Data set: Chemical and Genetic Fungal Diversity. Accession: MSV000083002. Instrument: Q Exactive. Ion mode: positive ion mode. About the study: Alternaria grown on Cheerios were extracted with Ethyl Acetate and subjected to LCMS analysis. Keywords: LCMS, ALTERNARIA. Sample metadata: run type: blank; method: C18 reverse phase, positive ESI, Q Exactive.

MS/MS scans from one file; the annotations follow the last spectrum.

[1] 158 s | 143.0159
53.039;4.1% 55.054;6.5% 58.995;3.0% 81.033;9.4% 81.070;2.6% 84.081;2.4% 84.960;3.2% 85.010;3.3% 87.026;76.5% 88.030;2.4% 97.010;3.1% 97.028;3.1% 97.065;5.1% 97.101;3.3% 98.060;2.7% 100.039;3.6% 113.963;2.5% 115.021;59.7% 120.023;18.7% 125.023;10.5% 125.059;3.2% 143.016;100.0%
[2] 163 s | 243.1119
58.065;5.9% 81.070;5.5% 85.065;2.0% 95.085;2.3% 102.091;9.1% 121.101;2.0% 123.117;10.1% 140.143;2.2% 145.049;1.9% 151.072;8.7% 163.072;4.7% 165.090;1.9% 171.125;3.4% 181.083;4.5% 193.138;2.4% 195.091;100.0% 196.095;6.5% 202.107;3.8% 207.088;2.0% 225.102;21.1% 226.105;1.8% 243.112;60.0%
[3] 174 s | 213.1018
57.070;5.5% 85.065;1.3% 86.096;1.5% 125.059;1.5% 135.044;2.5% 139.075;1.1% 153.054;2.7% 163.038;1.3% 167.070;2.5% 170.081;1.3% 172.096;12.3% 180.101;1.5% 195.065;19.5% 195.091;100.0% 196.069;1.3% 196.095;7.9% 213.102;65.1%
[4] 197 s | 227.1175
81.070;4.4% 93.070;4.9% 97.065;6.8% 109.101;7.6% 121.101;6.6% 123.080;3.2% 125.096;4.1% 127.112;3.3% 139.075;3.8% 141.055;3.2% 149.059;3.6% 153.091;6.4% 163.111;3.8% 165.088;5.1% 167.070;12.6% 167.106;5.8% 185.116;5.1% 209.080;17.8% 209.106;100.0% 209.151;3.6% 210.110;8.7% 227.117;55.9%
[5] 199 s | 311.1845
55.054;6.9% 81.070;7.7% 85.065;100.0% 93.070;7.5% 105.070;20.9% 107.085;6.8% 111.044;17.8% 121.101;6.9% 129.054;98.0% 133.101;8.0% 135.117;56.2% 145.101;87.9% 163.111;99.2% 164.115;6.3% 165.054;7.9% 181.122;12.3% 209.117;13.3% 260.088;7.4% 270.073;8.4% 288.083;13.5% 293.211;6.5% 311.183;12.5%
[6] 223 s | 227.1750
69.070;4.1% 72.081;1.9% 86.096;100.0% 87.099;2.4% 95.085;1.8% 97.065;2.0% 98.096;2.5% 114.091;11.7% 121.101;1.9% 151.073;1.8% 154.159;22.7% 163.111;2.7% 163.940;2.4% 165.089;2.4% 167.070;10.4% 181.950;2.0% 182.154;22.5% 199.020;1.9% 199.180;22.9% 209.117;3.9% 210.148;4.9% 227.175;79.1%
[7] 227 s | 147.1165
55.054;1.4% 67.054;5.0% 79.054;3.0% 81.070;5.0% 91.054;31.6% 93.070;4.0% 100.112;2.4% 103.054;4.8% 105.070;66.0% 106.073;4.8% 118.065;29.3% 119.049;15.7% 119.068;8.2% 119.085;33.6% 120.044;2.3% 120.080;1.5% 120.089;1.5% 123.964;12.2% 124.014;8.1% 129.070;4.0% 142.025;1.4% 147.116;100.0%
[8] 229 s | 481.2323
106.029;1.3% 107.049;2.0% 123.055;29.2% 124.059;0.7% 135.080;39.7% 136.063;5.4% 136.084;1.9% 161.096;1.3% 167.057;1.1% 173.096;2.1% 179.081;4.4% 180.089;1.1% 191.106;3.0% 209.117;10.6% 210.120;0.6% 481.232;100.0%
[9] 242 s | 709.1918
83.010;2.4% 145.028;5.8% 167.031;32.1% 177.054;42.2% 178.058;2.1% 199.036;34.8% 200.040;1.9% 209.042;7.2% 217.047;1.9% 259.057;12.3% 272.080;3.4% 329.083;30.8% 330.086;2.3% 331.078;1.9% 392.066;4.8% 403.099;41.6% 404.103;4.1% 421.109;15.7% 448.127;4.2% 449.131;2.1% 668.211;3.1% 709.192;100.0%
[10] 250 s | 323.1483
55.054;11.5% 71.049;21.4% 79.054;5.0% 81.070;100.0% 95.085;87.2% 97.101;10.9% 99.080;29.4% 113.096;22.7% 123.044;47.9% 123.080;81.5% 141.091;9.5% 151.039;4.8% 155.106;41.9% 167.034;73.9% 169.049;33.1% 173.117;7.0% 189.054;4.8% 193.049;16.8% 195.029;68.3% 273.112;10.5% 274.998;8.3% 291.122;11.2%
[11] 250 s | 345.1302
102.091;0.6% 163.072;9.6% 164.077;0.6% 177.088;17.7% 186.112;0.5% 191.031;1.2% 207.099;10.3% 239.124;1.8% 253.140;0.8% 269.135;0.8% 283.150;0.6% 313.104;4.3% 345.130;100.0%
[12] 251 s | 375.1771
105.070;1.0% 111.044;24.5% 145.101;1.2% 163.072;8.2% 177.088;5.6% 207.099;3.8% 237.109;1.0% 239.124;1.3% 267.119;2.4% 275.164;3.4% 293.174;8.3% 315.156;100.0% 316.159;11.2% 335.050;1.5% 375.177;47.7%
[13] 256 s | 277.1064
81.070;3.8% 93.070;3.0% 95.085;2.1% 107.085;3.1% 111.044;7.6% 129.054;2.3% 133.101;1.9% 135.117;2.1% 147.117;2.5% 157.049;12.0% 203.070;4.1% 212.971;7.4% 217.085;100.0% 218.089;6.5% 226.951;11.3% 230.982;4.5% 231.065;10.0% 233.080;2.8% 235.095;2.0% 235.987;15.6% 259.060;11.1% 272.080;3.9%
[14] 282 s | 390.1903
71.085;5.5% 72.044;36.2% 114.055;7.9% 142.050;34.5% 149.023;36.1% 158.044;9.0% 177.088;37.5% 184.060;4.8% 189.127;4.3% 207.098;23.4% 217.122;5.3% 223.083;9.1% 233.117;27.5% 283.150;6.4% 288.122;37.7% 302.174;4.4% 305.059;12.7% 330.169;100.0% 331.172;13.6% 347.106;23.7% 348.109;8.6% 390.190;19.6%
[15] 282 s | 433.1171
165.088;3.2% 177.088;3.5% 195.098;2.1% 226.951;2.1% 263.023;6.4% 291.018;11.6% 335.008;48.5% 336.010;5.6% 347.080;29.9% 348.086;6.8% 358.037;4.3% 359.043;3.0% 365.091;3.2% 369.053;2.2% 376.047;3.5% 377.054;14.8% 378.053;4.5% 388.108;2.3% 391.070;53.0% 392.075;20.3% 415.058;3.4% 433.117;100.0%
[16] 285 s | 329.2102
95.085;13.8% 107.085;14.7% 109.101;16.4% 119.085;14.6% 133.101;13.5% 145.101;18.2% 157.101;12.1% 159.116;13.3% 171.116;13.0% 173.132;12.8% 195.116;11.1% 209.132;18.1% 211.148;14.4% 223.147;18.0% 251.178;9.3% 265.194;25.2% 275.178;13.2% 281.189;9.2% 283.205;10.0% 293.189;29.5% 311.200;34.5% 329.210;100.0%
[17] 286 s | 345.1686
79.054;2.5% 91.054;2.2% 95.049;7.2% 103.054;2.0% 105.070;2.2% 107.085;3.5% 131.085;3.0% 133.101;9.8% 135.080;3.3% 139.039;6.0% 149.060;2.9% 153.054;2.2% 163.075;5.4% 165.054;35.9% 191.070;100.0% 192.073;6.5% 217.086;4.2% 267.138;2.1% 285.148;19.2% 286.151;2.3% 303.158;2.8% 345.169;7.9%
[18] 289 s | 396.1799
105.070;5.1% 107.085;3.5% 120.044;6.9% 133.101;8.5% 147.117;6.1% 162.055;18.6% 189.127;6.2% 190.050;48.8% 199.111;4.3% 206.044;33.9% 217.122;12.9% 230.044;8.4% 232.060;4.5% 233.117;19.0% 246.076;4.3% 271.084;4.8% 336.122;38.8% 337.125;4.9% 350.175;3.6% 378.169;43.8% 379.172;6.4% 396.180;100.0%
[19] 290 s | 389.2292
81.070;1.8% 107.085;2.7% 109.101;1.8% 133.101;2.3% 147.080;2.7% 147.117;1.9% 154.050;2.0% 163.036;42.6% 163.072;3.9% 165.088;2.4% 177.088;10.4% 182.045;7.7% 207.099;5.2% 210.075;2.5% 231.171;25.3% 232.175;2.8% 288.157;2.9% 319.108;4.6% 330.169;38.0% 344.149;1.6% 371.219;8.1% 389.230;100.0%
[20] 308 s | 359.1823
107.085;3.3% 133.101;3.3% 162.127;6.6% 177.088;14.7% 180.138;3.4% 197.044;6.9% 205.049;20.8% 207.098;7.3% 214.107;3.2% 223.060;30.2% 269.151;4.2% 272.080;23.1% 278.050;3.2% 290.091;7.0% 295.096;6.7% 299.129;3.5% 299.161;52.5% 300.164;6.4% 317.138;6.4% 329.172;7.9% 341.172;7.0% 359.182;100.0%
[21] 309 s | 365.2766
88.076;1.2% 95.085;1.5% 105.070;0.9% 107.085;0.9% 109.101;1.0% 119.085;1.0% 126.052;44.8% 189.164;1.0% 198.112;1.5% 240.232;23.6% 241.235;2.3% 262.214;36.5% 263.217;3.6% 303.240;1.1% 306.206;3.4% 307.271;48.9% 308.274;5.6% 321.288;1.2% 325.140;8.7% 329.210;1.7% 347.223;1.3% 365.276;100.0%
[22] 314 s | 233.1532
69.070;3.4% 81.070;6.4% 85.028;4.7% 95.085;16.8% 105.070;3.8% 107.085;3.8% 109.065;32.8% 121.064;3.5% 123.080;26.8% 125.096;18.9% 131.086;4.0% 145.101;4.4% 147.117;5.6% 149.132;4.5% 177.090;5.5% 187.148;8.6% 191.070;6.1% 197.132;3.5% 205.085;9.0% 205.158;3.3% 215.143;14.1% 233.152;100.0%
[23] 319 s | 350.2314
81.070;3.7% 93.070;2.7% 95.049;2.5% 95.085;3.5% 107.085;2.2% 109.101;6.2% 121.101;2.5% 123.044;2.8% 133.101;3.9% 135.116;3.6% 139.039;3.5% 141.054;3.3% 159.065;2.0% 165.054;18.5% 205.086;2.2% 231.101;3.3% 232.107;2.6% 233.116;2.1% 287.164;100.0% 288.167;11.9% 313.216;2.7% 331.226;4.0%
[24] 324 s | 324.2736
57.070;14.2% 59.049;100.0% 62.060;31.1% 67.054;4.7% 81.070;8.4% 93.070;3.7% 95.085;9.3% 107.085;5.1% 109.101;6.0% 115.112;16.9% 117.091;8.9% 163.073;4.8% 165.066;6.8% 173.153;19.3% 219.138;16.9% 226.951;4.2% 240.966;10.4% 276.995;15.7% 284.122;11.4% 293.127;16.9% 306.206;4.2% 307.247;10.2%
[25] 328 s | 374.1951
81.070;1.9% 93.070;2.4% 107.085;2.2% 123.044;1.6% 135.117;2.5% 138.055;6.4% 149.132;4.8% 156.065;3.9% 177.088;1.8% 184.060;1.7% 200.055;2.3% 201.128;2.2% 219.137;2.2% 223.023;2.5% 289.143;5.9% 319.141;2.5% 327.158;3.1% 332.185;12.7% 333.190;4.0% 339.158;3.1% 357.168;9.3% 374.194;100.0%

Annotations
1 (143.0159): The ion is C6H7O2S+.
2 (243.1119): The ion is C14H15N2O2+. (p = 0.93)
3 (213.1018): Ion C13H13N2O+, likely [M+H]+ of C13H12N2O; structure open. (p = 0.98).
Ranked candidates for C13H12N2O [M+H]+: Cordysinin C, CC(O)c1nccc2c1[nH]c1ccccc12, p=16%; 2-(9H-beta-Carbolin-1-yl)ethanol, OCCc1nccc2c1[nH]c1ccccc12, p=10%; something else, p=74%
4 (227.1175): The ion is C14H15N2O+.
5 (311.1845): Best ion formula, uncertain: C17H27O5+. (p = 0.63)
6 (227.1750): The ion is C12H23N2O2+. Class: Carboxylic acids and derivatives. (p = 1.00)
7 (147.1165): The ion is C11H15+. (p = 1.00)
8 (481.2323): The ion is C27H33N2O6+. Class: Benzene and substituted derivatives.
9 (709.1918): Ion C30H38NaO18+, likely [M+Na]+ of C30H38O18; structure open. Class: Carboxylic acids and derivatives. (p = 0.96).
Ranked candidates for C30H38O18 [M+Na]+: COc1cc(C=CC(=O)OCC2OC(COC(C)=O)(OC3OC(COC(C)=O)C(OC(C)=O)C(OC(C)=O)C3O)C(O)C2O)ccc1O (in silico), p=15%; COc1cc(C=CC(=O)OC2C(O)C(CO)OC2(COC(C)=O)OC2OC(COC(C)=O)C(O)C(OC(C)=O)C2OC(C)=O)ccc1O, p=5%; COc1cc(C=CC(=O)OCC2OC(COC(C)=O)(OC3OC(COC(C)=O)C(OC(C)=O)C(O)C3OC(C)=O)C(O)C2O)ccc1O, p=5%; something else, p=75%
10 (323.1483): The ion is C17H23O6+. (p = 1.00)
11 (345.1302): Ion C17H22NaO6+, likely [M+Na]+ of C17H22O6; structure open. (p = 0.93)
12 (375.1771): Ion C19H28NaO6+, likely [M+Na]+ of C19H28O6; structure open. (p = 0.99).
Ranked candidates for C19H28O6 [M+Na]+: CC(=O)OCC12OC3C=C(C)C(O)CC3(C)C1(C)CCC2OC(C)=O, p=8%; C=CC(C)C(=O)C=C(CCC(=C)COC(C)=O)C(C)(O)COC(C)=O, p=3%; something else, p=89%
13 (277.1064): Ion C15H17O5+, likely [M+H]+ of C15H16O5; structure open.
14 (390.1903): Ion C21H28NO6+, likely [M+H]+ of C21H27NO6; structure open. (p = 0.91)
15 (433.1171): Formula C17H14F2N8O4 ([M+H]+), rings plus double bonds: 14. No structure assigned.
16 (329.2102): Level 3: related to the [M+H-H2O]+ ion of 5,9-dimethyltetracyclo[11.2.1.0,.0,]hexadecane-5,14-dicarboxylic acid, CC1(C(=O)O)CCCC2(C)C3CCC4CC3(CCC12)CC4C(=O)O, with +C (+12.0000 Da). That gives C21H29O3+. The formula is firmer than the structure.
17 (345.1686): The ion is C20H25O5+. (p = 1.00)
18 (396.1799): Ion C23H26NO5+, likely [M+H]+ of C23H25NO5; structure open. (p = 0.78)
19 (389.2292): Ion C21H34NaO5+, likely [M+Na]+ of C21H34O5; structure open.
20 (359.1823): Ion C19H28NaO5+, likely [M+Na]+ of C19H28O5; structure open. (p = 0.92)
21 (365.2766): [M+Na]+ of C19H38N2O3: Lauramidopropyl betaine, CCCCCCCCCCCC(=O)NCCC[N+](C)(C)CC(=O)[O-], or an isomer much like it. Class: Carboxylic acids and derivatives.
Ranked candidates for C19H38N2O3 [M+Na]+: Lauramidopropyl betaine, CCCCCCCCCCCC(=O)NCCC[N+](C)(C)CC(=O)[O-], p=91%; something else, p=9%
22 (233.1532): Ion C15H21O2+, likely [M+H]+ of C15H20O2; structure open. (p = 0.80)
23 (350.2314): The ion is C20H32NO4+. This ion alone may not settle the call.
24 (324.2736): The ion is C16H38NO5+. Class: Organooxygen compounds. (p = 0.99)
25 (374.1951): The ion is C21H28NO5+.
